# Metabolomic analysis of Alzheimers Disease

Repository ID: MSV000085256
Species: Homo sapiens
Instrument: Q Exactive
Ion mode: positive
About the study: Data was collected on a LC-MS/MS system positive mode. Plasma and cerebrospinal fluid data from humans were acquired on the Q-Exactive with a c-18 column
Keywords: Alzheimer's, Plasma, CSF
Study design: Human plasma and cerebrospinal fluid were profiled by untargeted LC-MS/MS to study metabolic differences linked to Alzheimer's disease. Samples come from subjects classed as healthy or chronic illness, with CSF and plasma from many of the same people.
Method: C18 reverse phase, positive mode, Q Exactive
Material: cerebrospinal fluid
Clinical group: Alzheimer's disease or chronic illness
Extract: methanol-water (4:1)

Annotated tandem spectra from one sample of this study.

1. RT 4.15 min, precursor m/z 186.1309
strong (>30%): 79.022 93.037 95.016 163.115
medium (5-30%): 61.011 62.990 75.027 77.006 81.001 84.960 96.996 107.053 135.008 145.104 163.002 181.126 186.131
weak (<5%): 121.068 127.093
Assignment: Not annotated.

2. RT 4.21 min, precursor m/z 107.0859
strong (>30%): 91.055 [C7H7+] 105.070 107.086 [C8H11+ (precursor)]
medium (5-30%): 65.039 [C5H5+] 79.055 [C6H7+]
weak (<5%): 95.050
Assignment: The ion is C8H11+. Confidence 1.00.
Ranked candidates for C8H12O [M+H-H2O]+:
- 7% 2,5-dimethylcyclohexa-2,4-dien-1-ol, CC1=CC=C(C)C(O)C1
- 6% 1,5-dimethylcyclohexa-2,4-dien-1-ol, CC1=CC=CC(C)(O)C1
- 5% 1,4-dimethylcyclohexa-2,4-dien-1-ol, CC1=CCC(C)(O)C=C1
- 82% other

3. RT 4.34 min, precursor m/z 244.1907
strong (>30%): 226.180 [C13H24NO2+]
medium (5-30%): 81.070 [C6H9+] 83.086 [C6H11+] 95.086 [C7H11+] 97.102 [C7H13+] 107.086 [C8H11+] 118.018 163.148 [C12H19+] 180.175 [C12H22N+] 181.158 [C12H21O+] 200.165 [C11H22NO2+] 208.171 [C13H22NO+]
weak (<5%): 57.071 [C4H9+] 64.047
Assignment: Ion C13H26NO3+, likely [M+H]+ of C13H25NO3; structure open. Likely class: Fatty Acyls. Confidence 0.96.
Ranked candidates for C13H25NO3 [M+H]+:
- 21% 13-amino-13-oxotridecanoic acid, NC(=O)CCCCCCCCCCCC(=O)O (in silico)
- 79% other

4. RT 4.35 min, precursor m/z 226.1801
strong (>30%): 81.070 [C6H9+] 83.086 [C6H11+] 163.148 [C12H19+] 180.175 [C12H22N+] 226.180 [C13H24NO2+ (precursor)]
medium (5-30%): 55.055 [C4H7+] 57.071 [C4H9+] 67.055 [C5H7+] 69.071 [C5H9+] 71.086 [C5H11+] 79.055 [C6H7+] 93.070 [C7H9+] 95.086 [C7H11+] 97.065 [C6H9O+] 97.102 [C7H13+] 100.076 [C5H10NO+] 107.086 [C8H11+] 110.097 [C7H12N+] 111.081 [C7H11O+] 114.091 [C6H12NO+] 121.101 [C9H13+] 124.112 [C8H14N+] 131.086 [C10H11+] 138.128 [C9H16N+] 173.133 [C13H17+] 181.159 [C12H21O+] 198.185 [C12H24NO+] 208.169
Assignment: The ion is C13H24NO2+. Confidence 1.00.
Ranked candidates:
- 9% 13-amino-13-oxotridecanoic acid, NC(=O)CCCCCCCCCCCC(=O)O as [M+H-H2O]+ (in silico)
- 3% azacyclotetradecane-2,14-dione, O=C1CCCCCCCCCCCC(=O)N1 as [M+H]+
- 3% 12-(methylamino)-12-oxododecanoic acid, CNC(=O)CCCCCCCCCCC(=O)O as [M+H-H2O]+
- 85% other

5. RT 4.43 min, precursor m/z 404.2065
strong (>30%): 91.055 [C7H7+]
medium (5-30%): 69.034 [C4H5O+] 81.034 [C5H5O+] 105.034 [C7H5O+] 107.050 [C7H7O+] 111.044 [C6H7O2+] 129.055 [C6H9O3+] 147.065 [C6H11O4+] 359.149
weak (<5%): 85.029 [C4H5O2+] 127.039 253.106
Assignment: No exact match. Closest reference: Eplerenone, COC(=O)C1C=C2CC(=O)CCC2(C)C23OC2CC2(C)C(CCC24CCC(=O)O4)C13 ([M+NH4]+ 432.2381), shifted by -28.0313 (-C2H4). 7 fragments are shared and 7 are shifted. Ion C22H30NO6+, neutral C22H26O6. The scaffold is a hypothesis.

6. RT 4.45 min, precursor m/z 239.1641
strong (>30%): 239.164 [C14H23O3+ (precursor)]
medium (5-30%): 57.034 [C3H5O+] 81.071 [C6H9+] 93.070 [C7H9+] 95.086 [C7H11+] 105.070 [C8H9+] 107.086 [C8H11+] 111.044 [C6H7O2+] 119.086 [C9H11+] 121.101 [C9H13+] 133.102 [C10H13+] 135.117 [C10H15+] 175.148 [C13H19+] 211.169 [C13H23O2+]
weak (<5%): 67.055 [C5H7+] 69.070 [C5H9+] 79.055 [C6H7+] 83.086 [C6H11+] 85.065 [C5H9O+] 95.049 [C6H7O+] 97.065 [C6H9O+] 109.065 [C7H9O+] 109.101 [C8H13+] 115.076 [C6H11O2+] 123.081 [C8H11O+] 129.055 [C6H9O3+] 145.101 [C11H13+] 161.132 [C12H17+]
Assignment: The ion is C14H23O3+. Confidence 0.99.

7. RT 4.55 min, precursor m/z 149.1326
strong (>30%): 81.070 [C6H9+] 93.070 [C7H9+] 107.086 [C8H11+] 149.133 [C11H17+ (precursor)]
medium (5-30%): 67.055 [C5H7+] 69.071 [C5H9+] 79.055 [C6H7+] 121.029 121.101 [C9H13+]
weak (<5%): 55.055 [C4H7+] 65.039 [C5H5+] 83.086 [C6H11+] 91.055 [C7H7+] 95.086 [C7H11+] 121.065
Assignment: The ion is C11H17+. Confidence 1.00.

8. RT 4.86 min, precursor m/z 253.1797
strong (>30%): 225.185 [C14H25O2+] 253.180 [C15H25O3+ (precursor)]
medium (5-30%): 57.034 [C3H5O+] 67.055 [C5H7+] 81.071 [C6H9+] 83.086 [C6H11+] 85.065 [C5H9O+] 93.070 [C7H9+] 95.086 [C7H11+] 107.086 [C8H11+] 109.101 [C8H13+] 111.044 [C6H7O2+] 111.081 [C7H11O+] 119.086 [C9H11+] 133.101 [C10H13+] 135.117 [C10H15+] 147.117 [C11H15+] 149.133 [C11H17+] 189.163
weak (<5%): 69.071 [C5H9+] 71.050 [C4H7O+] 79.055 [C6H7+] 105.070 [C8H9+] 121.101 [C9H13+] 125.097 [C8H13O+] 159.117 [C12H15+] 199.148 [C15H19+] 235.169 [C15H23O2+]
Assignment: The ion is C15H25O3+. Confidence 1.00.

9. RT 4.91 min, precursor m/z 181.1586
strong (>30%): 55.055 [C4H7+] 69.071 [C5H9+] 81.070 [C6H9+] 83.086 [C6H11+] 95.086 [C7H11+] 97.102 [C7H13+] 107.086 [C8H11+] 116.972 121.101 [C9H13+] 163.148 [C12H19+] 181.159 [C12H21O+ (precursor)]
medium (5-30%): 57.034 [C3H5O+] 57.071 [C4H9+] 67.055 [C5H7+] 71.050 [C4H7O+] 79.055 [C6H7+] 83.050 [C5H7O+] 85.065 [C5H9O+] 93.070 [C7H9+] 97.065 [C6H9O+] 109.101 [C8H13+] 111.081 [C7H11O+] 123.117 [C9H15+] 125.096 [C8H13O+] 135.007 135.117 [C10H15+] 139.112 [C9H15O+] 139.988
Assignment: The ion is C12H21O+. Confidence 1.00.

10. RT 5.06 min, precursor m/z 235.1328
strong (>30%): 71.050 [C4H7O+] 85.065 [C5H9O+] 107.050 [C7H7O+] 113.060 [C6H9O2+] 135.081 [C9H11O+] 149.060 [C9H9O2+] 165.091 [C10H13O2+] 175.112 [C12H15O+]
medium (5-30%): 67.055 [C5H7+] 69.034 [C4H5O+] 95.050 [C6H7O+] 121.028 [C7H5O2+] 131.070 [C6H11O3+] 133.065 [C9H9O+] 137.060 [C8H9O2+] 147.081 [C10H11O+] 161.096 [C11H13O+] 177.091 [C11H13O2+] 191.107 [C12H15O2+] 217.122 [C14H17O2+] 235.133 [C14H19O3+ (precursor)]
Assignment: The ion is C14H19O3+. Confidence 1.00.

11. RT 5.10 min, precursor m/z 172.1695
strong (>30%): 172.170 [C10H22NO+ (precursor)]
medium (5-30%): 57.071 [C4H9+] 74.061 [C3H8NO+] 88.076 [C4H10NO+] 102.092 [C5H12NO+] 148.977
weak (<5%): 56.966 69.071 [C5H9+] 71.050 [C4H7O+] 71.086 [C5H11+] 85.102 [C6H13+] 89.940 107.951 116.107 [C6H14NO+] 125.961 130.967 149.012 167.023
Assignment: Ion C10H22NO+, likely [M+H]+ of C10H21NO; structure open. Confidence 1.00.
Ranked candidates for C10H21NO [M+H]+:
- 49% Decanamide, CCCCCCCCCC(N)=O
- 51% other

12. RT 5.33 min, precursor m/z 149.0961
strong (>30%): 121.065 [C8H9O+]
medium (5-30%): 93.070 [C7H9+] 103.055 [C8H7+] 149.096 [C10H13O+ (precursor)]
weak (<5%): 91.055 [C7H7+] 121.029
Assignment: The ion is C10H13O+. Confidence 1.00.

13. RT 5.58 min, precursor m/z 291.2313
strong (>30%): 67.055 [C5H7+] 79.055 [C6H7+] 81.070 [C6H9+] 93.070 [C7H9+] 107.086 [C8H11+] 121.101 [C9H13+] 135.117 [C10H15+] 291.232 [C19H31O2+ (precursor)]
medium (5-30%): 91.055 [C7H7+] 95.086 [C7H11+] 97.065 [C6H9O+] 105.070 [C8H9+] 109.102 [C8H13+] 117.070 [C9H9+] 119.086 [C9H11+] 123.117 [C9H15+] 131.086 [C10H11+] 133.102 [C10H13+] 137.096 [C9H13O+] 147.117 [C11H15+] 149.133 [C11H17+] 159.117 [C12H15+] 165.091 227.095 245.106 263.237 273.186 273.222
Assignment: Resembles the [M+H-H2O]+ spectrum of FA 18:3;O (m/z 277.2162); the precursor differs by +CH2. 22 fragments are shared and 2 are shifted. Ion formula C19H31O2+. Likely change: one more CH2 (methylated form or homolog). The scaffold is a hypothesis.

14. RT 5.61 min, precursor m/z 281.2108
strong (>30%): 81.070 [C6H9+] 95.086 [C7H11+] 253.216 [C16H29O2+] 281.211 [C17H29O3+ (precursor)]
medium (5-30%): 57.034 [C3H5O+] 67.055 [C5H7+] 69.034 [C4H5O+] 71.050 [C4H7O+] 79.055 [C6H7+] 83.086 [C6H11+] 85.065 [C5H9O+] 93.070 [C7H9+] 97.102 [C7H13+] 105.070 [C8H9+] 107.086 [C8H11+] 109.102 [C8H13+] 111.044 [C6H7O2+] 119.086 [C9H11+] 121.102 [C9H13+] 123.117 [C9H15+] 133.101 [C10H13+] 135.080 [C9H11O+] 135.117 [C10H15+] 147.117 [C11H15+] 217.196 [C16H25+] 263.200
weak (<5%): 69.071 [C5H9+] 85.029 [C4H5O2+]
Assignment: The ion is C17H29O3+. Confidence 0.98.

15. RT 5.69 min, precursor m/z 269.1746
strong (>30%): 195.138 [C12H19O2+]
medium (5-30%): 57.071 [C4H9+] 95.086 [C7H11+] 107.086 [C8H11+] 109.102 [C8H13+] 135.081 [C9H11O+] 137.096 [C9H13O+] 139.075 [C8H11O2+] 149.133 [C11H17+] 151.148 [C11H19+] 167.143 [C11H19O+] 191.143 [C13H19O+] 193.159 [C13H21O+] 237.148 269.175 [C15H25O4+ (precursor)]
weak (<5%): 73.065 [C4H9O+] 175.148 [C13H19+]
Assignment: Ion C15H25O4+, likely [M+H]+ of C15H24O4; structure open. Confidence 0.91.

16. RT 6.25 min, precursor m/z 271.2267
strong (>30%): 69.071 [C5H9+] 81.071 [C6H9+] 83.086 [C6H11+] 95.086 [C7H11+] 109.102 [C8H13+] 123.117 [C9H15+] 135.117 [C10H15+]
medium (5-30%): 55.055 [C4H7+] 57.071 [C4H9+] 67.055 [C5H7+] 71.050 [C4H7O+] 93.070 [C7H9+] 97.102 [C7H13+] 111.117 [C8H15+] 121.102 [C9H13+] 133.101 [C10H13+] 137.132 [C10H17+] 147.117 [C11H15+] 149.132 [C11H17+] 151.148 [C11H19+] 161.132 201.164 [C15H21+] 207.211 [C15H27+] 215.180 216.086 217.195 235.205 253.216 [C16H29O2+]
Assignment: Ion C16H31O3+, likely [M+H]+ of C16H30O3; structure open. Likely class: Fatty Acyls. Confidence 0.90.

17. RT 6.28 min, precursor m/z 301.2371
strong (>30%): 57.071 [C4H9+] 67.055 [C5H7+] 69.071 [C5H9+] 81.070 [C6H9+] 83.086 [C6H11+] 95.086 [C7H11+] 97.102 [C7H13+] 107.086 [C8H11+] 109.101 [C8H13+] 121.101 [C9H13+] 123.117 [C9H15+] 135.117 [C10H15+] 149.133 [C11H17+] 219.211 [C16H27+] 237.221 [C16H29O+] 301.239 [C17H33O4+ (precursor)]
medium (5-30%): 71.086 [C5H11+] 85.102 [C6H13+] 93.070 [C7H9+] 97.065 [C6H9O+] 111.081 [C7H11O+] 111.117 [C8H15+] 125.096 [C8H13O+] 139.112 [C9H15O+] 147.117 [C11H15+] 153.127 [C10H17O+] 163.148 [C12H19+] 265.217 [C17H29O2+]
Assignment: Ion C17H33O4+, likely [M+H]+ of C17H32O4; structure open. Likely class: Fatty Acyls. Confidence 0.99.
Ranked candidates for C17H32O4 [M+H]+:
- 46% Heptadecanedioic acid, O=C(O)CCCCCCCCCCCCCCCC(=O)O
- 54% other

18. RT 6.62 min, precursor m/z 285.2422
strong (>30%): 69.071 [C5H9+] 81.071 [C6H9+] 83.086 [C6H11+] 95.086 [C7H11+] 97.102 [C7H13+] 109.102 [C8H13+]
medium (5-30%): 55.055 [C4H7+] 57.071 [C4H9+] 67.055 [C5H7+] 71.050 [C4H7O+] 71.086 [C5H11+] 107.086 [C8H11+] 111.117 [C8H15+] 121.101 [C9H13+] 123.117 [C9H15+] 135.117 [C10H15+] 137.133 [C10H17+] 149.133 [C11H17+] 157.102 163.149 175.149 221.227 225.165 227.179 231.211 249.221 [C17H29O+] 267.209 267.235
Assignment: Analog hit: FA 16:1 | [M+H]+ | delta +30.0106 | +CH2O. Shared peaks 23, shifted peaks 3. So [M+H]+ of C17H32O3. Treat the relationship as a lead only.

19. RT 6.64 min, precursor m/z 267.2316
strong (>30%): 67.055 [C5H7+] 69.071 [C5H9+] 81.071 [C6H9+] 83.086 [C6H11+] 95.086 [C7H11+] 97.102 [C7H13+] 109.102 [C8H13+] 135.117 [C10H15+] 267.233 [C17H31O2+ (precursor)]
medium (5-30%): 55.055 [C4H7+] 57.071 [C4H9+] 71.050 [C4H7O+] 71.086 [C5H11+] 79.055 [C6H7+] 85.065 [C5H9O+] 93.070 [C7H9+] 107.086 [C8H11+] 111.117 [C8H15+] 119.086 [C9H11+] 121.101 [C9H13+] 123.117 [C9H15+] 125.133 [C9H17+] 133.101 [C10H13+] 137.133 [C10H17+] 149.132 [C11H17+] 221.227 [C16H29+] 231.211 [C17H27+] 249.221 [C17H29O+]
Assignment: The ion is C17H31O2+. Confidence 1.00.

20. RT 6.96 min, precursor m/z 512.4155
strong (>30%): 89.060 [C4H9O2+] 133.086 [C6H13O3+] 327.201
medium (5-30%): 177.112 [C8H17O4+]
Assignment: Ion C26H58NO8+, likely [M+NH4]+ of C26H54O8; structure open. Likely class: Organooxygen compounds. Confidence 0.96.
Ranked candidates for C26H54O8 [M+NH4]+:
- 30% Dodecylheptaglycol, CCCCCCCCCCCCOCCOCCOCCOCCOCCOCCOCCO
- 5% CCCCCCCCCCC(C)OCCOCCOCCOCCOCCOCCOCCO (in silico)
- 65% other

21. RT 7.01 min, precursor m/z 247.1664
strong (>30%): 124.087 [C6H10N3+]
medium (5-30%): 81.071 [C6H9+] 93.070 [C7H9+] 95.086 [C7H11+] 107.086 [C8H11+] 121.101 135.117 149.132 163.148
weak (<5%): 67.055 [C5H7+] 109.102 [C8H13+]
Assignment: The ion is C12H19N6+. Confidence 0.98.

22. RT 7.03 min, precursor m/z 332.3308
strong (>30%): 91.055 [C7H7+] 332.331 [C23H42N+ (precursor)]
medium (5-30%): 58.066 [C3H8N+] 240.269 [C16H34N+]
Assignment: Benzyl-dimethyl-tetradecylammonium, CCCCCCCCCCCCCC[N+](C)(C)Cc1ccccc1 or a close isomer (C23H42N, [M]+). Likely class: Benzene and substituted derivatives. Confidence 0.97.
Ranked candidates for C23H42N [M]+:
- 97% Benzyl-dimethyl-tetradecylammonium, CCCCCCCCCCCCCC[N+](C)(C)Cc1ccccc1
- 3% other
